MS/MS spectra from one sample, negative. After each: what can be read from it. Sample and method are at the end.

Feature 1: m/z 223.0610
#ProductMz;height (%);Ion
59.0138;14.50;C2H3O2-
80.9651;3.50;
87.0087;14.60;C3H3O3-
91.0553;59.62;C7H7-
117.0711;13.79;C9H9-
133.0660;31.30;C9H9O-
135.0452;3.70;C8H7O2-
161.0607;52.69;C10H9O2-
163.0400;77.98;C9H7O3-
163.0618;2.30;
164.0434;1.60;
179.0712;5.40;C10H11O3-
205.0500;2.40;
223.0610;100.00;C11H11O5- precursor
Call: Ion formula C11H11O5-; adduct and structure open. (p = 1.00). Energy setting: 27.5.

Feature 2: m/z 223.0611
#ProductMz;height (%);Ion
59.0138;10.60;C2H3O2-
87.0087;15.60;C3H3O3-
91.0553;62.40;C7H7-
92.0587;1.80;
117.0711;16.10;C9H9-
133.0659;34.59;C9H9O-
135.0452;3.80;C8H7O2-
161.0607;50.59;C10H9O2-
162.0647;2.10;
163.0401;79.98;C9H7O3-
164.0434;2.90;
179.0710;5.80;C10H11O3-
205.0503;2.80;
223.0611;100.00;C11H11O5- precursor
Call: Ion formula C11H11O5-; adduct and structure open. (p = 1.00). Energy setting: 27.5.

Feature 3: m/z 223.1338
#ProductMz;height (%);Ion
57.0344;1.30;C3H5O-
59.0138;4.00;C2H3O2-
69.0346;4.30;C4H5O-
69.0822;0.50;
71.0501;1.70;C4H7O-
85.0658;1.10;C5H9O-
95.0503;0.70;
109.0656;1.50;C7H9O-
125.0971;1.20;C8H13O-
135.1175;0.80;
141.0922;0.60;
149.0969;0.80;
160.8869;0.50;
161.1336;1.30;C12H17-
167.1075;7.30;C10H15O2-
177.1277;1.30;
179.1080;2.60;C11H15O2-
179.1439;9.60;C12H19O-
195.1389;23.90;C12H19O2-
196.1413;0.90;
205.1232;21.50;C13H17O2-
206.1261;0.90;
223.1337;100.00;C13H19O3- precursor
Call: Ion formula C13H19O3-; adduct and structure open. Likely class: Fatty Acyls. (p = 1.00). Energy setting: 27.5.

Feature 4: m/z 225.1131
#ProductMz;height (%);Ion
59.0136;1.70;C2H3O2-
97.0295;9.30;C5H5O2-
99.0088;2.60;
109.0660;5.20;C7H9O-
110.0374;5.30;
135.0819;2.00;C9H11O-
136.0529;1.80;
142.0271;3.20;
163.1128;12.30;C11H15O-
181.1234;27.00;C11H17O2-
207.1025;65.82;C12H15O3-
208.1061;2.40;
225.1131;100.00;C12H17O4- precursor
Call: Level 3: related to the [M-H]- ion of 5-(4-methyl-5-oxo-2H-furan-3-yl)pentanoic acid, CC1=C(CCCCC(=O)O)COC1=O, with +C2H4 (+28.0313 Da). That gives C12H18O4 ([M-H]-). Treat the relationship as a lead only. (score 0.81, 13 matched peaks). Energy setting: 27.5.

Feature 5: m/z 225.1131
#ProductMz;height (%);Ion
59.0138;14.90;C2H3O2-
73.0294;5.30;C3H5O2-
81.0345;6.40;C5H5O-
83.0503;4.80;C5H7O-
84.0216;3.50;
93.0344;2.70;
95.0501;1.80;
97.0295;11.00;C5H5O2-
99.0087;1.80;
109.0659;47.41;C7H9O-
110.0376;4.40;
110.0696;1.90;
121.0658;3.00;
135.0818;5.90;C9H11O-
142.0272;5.80;
161.0968;3.20;
163.1129;30.20;C11H15O-
179.1086;2.20;
181.1233;42.09;C11H17O2-
189.0922;1.80;
195.0299;1.90;
207.1025;89.60;C12H15O3-
208.1058;4.00;
225.1132;100.00;C12H17O4- precursor
Call: Ion C12H17O4-, likely [M-H]- of C12H18O4; structure open. (p = 0.97). Energy setting: 27.5.
Ranked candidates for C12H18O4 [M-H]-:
- 7-(2-hydroxy-5-oxocyclopenten-1-yl)heptanoic acid, O=C(O)CCCCCCC1=C(O)CCC1=O: 16%
- 6-(2-formyl-5-oxocyclopentyl)hexanoic acid, O=CC1CCC(=O)C1CCCCCC(=O)O: 7%
- 7-(4-hydroxy-5-oxocyclopenten-1-yl)heptanoic acid, O=C(O)CCCCCCC1=CCC(O)C1=O: 3%
- other: 74%

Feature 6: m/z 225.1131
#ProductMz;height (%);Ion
59.0138;100.00;C2H3O2-
97.0659;2.60;
147.0817;3.30;
153.0928;3.70;
165.0921;2.00;
225.1131;43.19;C12H17O4- precursor
Call: Ion C12H17O4-, likely [M-H]- of C12H18O4; structure open. (p = 0.99). Energy setting: 27.5.
Ranked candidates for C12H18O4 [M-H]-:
- 12-hydroxyjasmonic acid, O=C(O)CC1CCC(=O)C1CC=CCCO: 42%
- 4'-hydroxyjasmonic acid, CC(O)C=CCC1C(=O)CCC1CC(=O)O: 6%
- other: 52%

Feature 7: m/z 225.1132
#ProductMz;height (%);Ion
59.0138;3.90;C2H3O2-
81.0345;2.20;C5H5O-
83.0502;1.70;C5H7O-
97.0295;7.90;C5H5O2-
109.0658;18.60;C7H9O-
110.0374;4.30;
135.0821;3.10;C9H11O-
136.0531;1.60;
142.0276;3.10;
161.0973;1.40;
163.1129;14.90;C11H15O-
181.1234;12.60;C11H17O2-
207.1025;69.92;C12H15O3-
208.1064;2.20;
225.1131;100.00;C12H17O4- precursor
Call: Level 3: related to the [M-H]- ion of 5-(4-methyl-5-oxo-2H-furan-3-yl)pentanoic acid, CC1=C(CCCCC(=O)O)COC1=O, with +C2H4 (+28.0313 Da). Likely C12H18O4, observed as [M-H]-. The formula is firmer than the structure. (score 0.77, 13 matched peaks). Energy setting: 27.5.

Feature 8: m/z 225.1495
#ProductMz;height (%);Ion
57.0344;1.60;
59.0138;16.60;C2H3O2-
61.9882;1.30;
62.9692;1.30;
68.9982;1.30;
71.0138;2.00;
75.0088;1.60;
81.0344;1.50;
83.0506;2.70;C5H7O-
93.0346;3.90;C6H5O-
95.0502;1.90;
97.0294;4.70;C5H5O2-
101.0242;2.80;C4H5O3-
109.0292;2.10;
109.0660;8.10;C7H9O-
121.0659;1.50;
123.0450;1.40;
125.0604;1.40;
126.9050;1.50;
137.0240;3.40;
142.0270;1.90;
163.1127;9.80;C11H15O-
163.1487;1.70;
165.0188;1.40;
178.8337;3.40;
181.1233;9.50;C11H17O2-
183.0676;1.60;
189.1277;1.40;
195.0293;2.90;
195.1392;16.50;C12H19O2-
197.1540;3.10;
207.1028;28.20;
207.1388;54.20;C13H19O2-
208.1418;2.10;
210.0528;2.80;
225.1493;100.00;C13H21O3- precursor
Call: Ion formula C13H21O3-; adduct and structure open. (p = 1.00). Energy setting: 27.5.

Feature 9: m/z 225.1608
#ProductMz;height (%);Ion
59.0137;3.30;C2H3O2-
81.0346;11.60;C5H5O-
83.0502;66.02;C5H7O-
93.0345;2.10;
96.9602;3.80;
121.0296;1.50;
123.0088;3.20;
123.0453;1.60;
125.0720;2.70;C6H9N2O-
143.0822;2.20;
149.0243;1.50;
152.0117;1.50;
195.0297;10.10;
207.1028;1.70;
207.1502;9.40;C12H19N2O-
210.0532;15.10;
225.1607;100.00;C12H21N2O2- precursor
Call: Ion C12H21N2O2-, likely [M-H]- of C12H22N2O2; structure open. (p = 0.93). Energy setting: 27.5.

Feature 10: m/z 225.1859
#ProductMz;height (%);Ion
59.0137;2.30;C2H3O2-
61.9882;0.90;
65.0034;1.00;C4HO-
81.0346;0.60;C5H5O-
83.0502;1.00;C5H7O-
93.0345;1.10;C6H5O-
109.0657;0.50;C7H9O-
181.1236;0.50;C11H17O2-
207.1025;1.30;
207.1749;1.30;
225.1859;100.00;C14H25O2- precursor
Call: Ion formula C14H25O2-; adduct and structure open. (p = 0.98). Energy setting: 27.5.

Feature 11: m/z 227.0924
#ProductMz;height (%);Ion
72.9931;100.00;C2HO3-
75.0087;2.30;
139.0764;4.30;C8H11O2-
151.0763;3.30;
152.0846;3.60;
165.0922;4.20;C10H13O2-
183.1388;2.70;
209.0841;2.60;
209.1181;18.30;
227.0924;48.00;C11H15O5- precursor
Call: Ion C11H15O5-, likely [M-H]- of C11H16O5; structure open. (p = 0.97). Energy setting: 27.5.
Ranked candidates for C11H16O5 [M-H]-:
- CC1=CC(=O)CC(C)(C)C1(O)C(O)C(=O)O (in silico): 15%
- other: 85%

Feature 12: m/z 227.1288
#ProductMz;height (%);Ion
58.0058;2.90;
59.0138;3.90;
83.0502;6.60;C5H7O-
84.0216;4.00;
141.1286;2.20;
163.1129;6.50;C11H15O-
165.1284;6.40;C11H17O-
169.1236;5.90;C10H17O2-
171.1393;2.20;
181.1234;3.40;
183.1395;6.10;C11H19O2-
199.1339;30.69;C11H19O3-
209.1182;100.00;C12H17O3-
210.1220;3.50;
227.1289;48.80;C12H19O4- precursor
Call: Ion formula C12H19O4-; adduct and structure open. (p = 1.00). Energy setting: 27.5.

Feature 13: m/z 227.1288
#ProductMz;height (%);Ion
165.1284;19.70;C11H17O-
183.1389;100.00;C11H19O2-
184.1422;3.60;
209.1183;2.00;
227.1287;23.40;C12H19O4- precursor
Call: Ion formula C12H19O4-; adduct and structure open. Likely class: Fatty Acyls. (p = 1.00). Energy setting: 27.5.

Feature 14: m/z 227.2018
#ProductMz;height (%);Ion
59.0138;0.80;C2H3O2-
83.0138;0.60;
83.0503;0.50;C5H7O-
95.0141;0.90;
111.0085;0.50;
112.9861;0.60;
139.1130;0.70;C9H15O-
165.1286;1.80;C11H17O-
181.0719;0.50;
183.1392;5.50;C11H19O2-
209.1180;4.80;
227.2017;100.00;C14H27O2- precursor
Call: Ion C14H27O2-, likely [M-H]- of C14H28O2; structure open. Likely class: Fatty Acyls. (p = 0.97). Energy setting: 27.5.

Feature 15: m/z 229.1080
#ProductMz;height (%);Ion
55.0188;7.80;C3H3O-
87.0451;6.20;C4H7O2-
121.0659;14.40;C8H9O-
123.0816;100.00;C8H11O-
124.0848;2.00;
135.0818;4.20;C9H11O-
153.0920;6.50;C9H13O2-
167.0710;3.40;
185.1182;15.41;C10H17O3-
199.0974;23.50;C10H15O4-
229.1080;28.00;C11H17O5- precursor
Call: Ion C11H17O5-, likely [M-H]- of C11H18O5; structure open. (p = 1.00). Energy setting: 27.5.
Ranked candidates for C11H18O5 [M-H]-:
- COC(=O)C(C)CC=CCC(CO)C(=O)O (in silico): 4%
- 3-(4-methoxybutan-2-yl)-4-oxooxane-3-carboxylic acid, COCCC(C)C1(C(=O)O)COCCC1=O: 4%
- Aspereusin A, COC(=CC(=O)O)C1COC(C)(OC)C1C: 3%
- other: 89%

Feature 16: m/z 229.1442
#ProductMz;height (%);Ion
167.1440;34.69;C11H19O-
185.1550;1.10;
211.1339;48.29;C12H19O3-
212.1371;2.00;
229.1443;100.00;C12H21O4- precursor
Call: Ion formula C12H21O4-; adduct and structure open. Likely class: Fatty Acyls. (p = 1.00). Energy setting: 27.5.

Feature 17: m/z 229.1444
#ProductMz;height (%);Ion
57.0345;1.40;C3H5O-
59.0137;1.10;C2H3O2-
71.0502;0.60;C4H7O-
83.0502;0.50;C5H7O-
84.0216;0.60;
85.0294;0.80;C4H5O2-
97.0657;1.40;C6H9O-
125.0608;2.60;C7H9O2-
125.0972;4.10;C8H13O-
127.1129;5.10;C8H15O-
155.1442;2.60;C10H19O-
165.1286;0.60;C11H17O-
167.1444;1.60;C11H19O-
171.1033;0.50;C9H15O3-
183.1388;0.80;C11H19O2-
201.1130;0.90;C10H17O4-
209.1177;2.20;
211.1344;3.60;C12H19O3-
229.1443;100.00;C12H21O4- precursor
Call: Ion formula C12H21O4-; adduct and structure open. (p = 1.00). Energy setting: 27.5.

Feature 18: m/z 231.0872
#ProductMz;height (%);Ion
59.0137;5.60;C2H3O2-
71.0138;14.90;C3H3O2-
109.0658;3.50;
121.0657;4.00;C8H9O-
127.0765;37.70;C7H11O2-
139.0764;27.59;C8H11O2-
151.0763;3.00;
157.0869;100.00;C8H13O3-
158.0902;3.40;
169.0869;27.49;C9H13O3-
183.0658;2.80;
187.0972;34.30;C9H15O4-
195.0656;4.50;
201.0768;15.41;C9H13O5-
213.0767;23.60;C10H13O5-
231.0871;78.81;C10H15O6- precursor
Call: Ion C10H15O6-, likely [M-H]- of C10H16O6; structure open. (p = 0.98). Energy setting: 27.5.
Ranked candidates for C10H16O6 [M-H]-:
- Isatinecic acid, CC=C(CC(C)C(O)(CO)C(=O)O)C(=O)O: 10%
- O=C(O)CCC(C(=O)O)=C(CCO)CCO (in silico): 3%
- other: 87%

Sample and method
Source given for the study: Boehmeria nivea
Instrument: Q Exactive
Dataset: Reference metabolome of Boehmeria nivea, several tissues, redundant spectra removed
